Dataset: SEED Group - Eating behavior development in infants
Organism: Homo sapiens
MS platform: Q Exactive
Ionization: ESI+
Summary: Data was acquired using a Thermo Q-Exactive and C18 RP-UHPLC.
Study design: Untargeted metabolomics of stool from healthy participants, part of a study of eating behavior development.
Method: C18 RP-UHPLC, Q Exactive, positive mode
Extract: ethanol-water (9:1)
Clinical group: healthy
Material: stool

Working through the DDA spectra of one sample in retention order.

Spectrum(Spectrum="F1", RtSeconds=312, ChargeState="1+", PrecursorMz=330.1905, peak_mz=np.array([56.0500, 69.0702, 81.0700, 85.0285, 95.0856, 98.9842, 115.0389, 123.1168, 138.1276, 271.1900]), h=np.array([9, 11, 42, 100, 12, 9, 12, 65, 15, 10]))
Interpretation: Level 3: CAR 9:2;O2 | C16H27NO6 | [M+H]+.
Peak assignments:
  56.0500 = C3H6N+
  69.0702 = C5H9+
  81.0700 = C6H9+
  85.0285 = C4H5O2+
  95.0856 = C7H11+
  115.0389 = C5H7O3+
  123.1168 = C9H15+
  138.1276 = C9H16N+ (loss of C7H12O6)
  271.1900 = C15H27O4+ (loss of CHNO2)

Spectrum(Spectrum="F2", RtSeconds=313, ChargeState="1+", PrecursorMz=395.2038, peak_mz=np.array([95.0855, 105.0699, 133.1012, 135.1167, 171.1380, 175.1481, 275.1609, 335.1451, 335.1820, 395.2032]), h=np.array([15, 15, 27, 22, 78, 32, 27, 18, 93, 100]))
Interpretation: Ion C19H32NaO7+, likely [M+Na]+ of C19H32O7; structure open. Confidence 0.98.
Peak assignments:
  95.0855 = C7H11+
  105.0699 = C8H9+
  135.1167 = C10H15+
  171.1380 = C10H19O2+
  175.1481 = C13H19+
  275.1609 = C15H24NaO3+ (loss of C4H8O4)
  335.1451 = C16H24NaO6+ (loss of C3H8O)
  335.1820 = C17H28NaO5+ (loss of C2H4O2)
  395.2032 = C19H32NaO7+ precursor

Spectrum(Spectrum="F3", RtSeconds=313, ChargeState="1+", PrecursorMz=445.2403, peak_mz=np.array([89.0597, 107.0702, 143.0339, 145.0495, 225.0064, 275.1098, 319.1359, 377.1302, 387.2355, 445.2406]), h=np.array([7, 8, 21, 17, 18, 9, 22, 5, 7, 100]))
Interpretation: Ion C20H38NaO9+, likely [M+Na]+ of C20H38O9; structure open. Confidence 0.97.
Peak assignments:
  89.0597 = C4H9O2+
  107.0702 = C4H11O3+
  143.0339 = C6H7O4+
  145.0495 = C6H9O4+
  275.1098 = C10H20NaO7+ (loss of C10H18O2)
  319.1359 = C12H24NaO8+ (loss of C8H14O)
  387.2355 = C18H36NaO7+ (loss of C2H2O2)
  445.2406 = C20H38NaO9+ precursor
Candidates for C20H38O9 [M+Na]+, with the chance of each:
  CCCCCCCC(=O)OCCOCCOCCOCCOCCOCC(=O)O: 0.34
  CCCCC(CC)C(=O)OCCOCCOCCOCCOCCOCC(=O)O: 0.20
  not listed: 0.46

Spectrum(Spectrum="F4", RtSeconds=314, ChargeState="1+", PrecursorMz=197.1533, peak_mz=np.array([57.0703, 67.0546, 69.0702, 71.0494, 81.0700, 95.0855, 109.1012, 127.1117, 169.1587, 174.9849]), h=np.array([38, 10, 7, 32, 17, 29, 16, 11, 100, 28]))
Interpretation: The ion is C12H21O2+. Confidence 1.00.
Peak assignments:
  57.0703 = C4H9+ (loss of C8H12O2)
  67.0546 = C5H7+ (loss of C7H14O2)
  69.0702 = C5H9+ (loss of C7H12O2)
  71.0494 = C4H7O+ (loss of C8H14O)
  81.0700 = C6H9+ (loss of C6H12O2)
  95.0855 = C7H11+ (loss of C5H10O2)
  109.1012 = C8H13+ (loss of C4H8O2)
  127.1117 = C8H15O+ (loss of C4H6O)
  169.1587 = C11H21O+ (loss of CO)

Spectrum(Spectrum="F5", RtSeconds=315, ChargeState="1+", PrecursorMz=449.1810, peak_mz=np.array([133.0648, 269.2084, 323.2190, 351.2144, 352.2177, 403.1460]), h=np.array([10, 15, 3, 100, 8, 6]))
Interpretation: Ion C18H34NaO9S+, likely [M+Na]+ of C18H34O9S; structure open. Class: Fatty Acyls. This ion alone may not settle the call. Confidence 0.90.
Peak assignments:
  133.0648 = C9H9O+
  269.2084 = C14H30NaO3+ (loss of C4H4O6S)
  351.2144 = C18H32NaO5+ (loss of H2O4S)
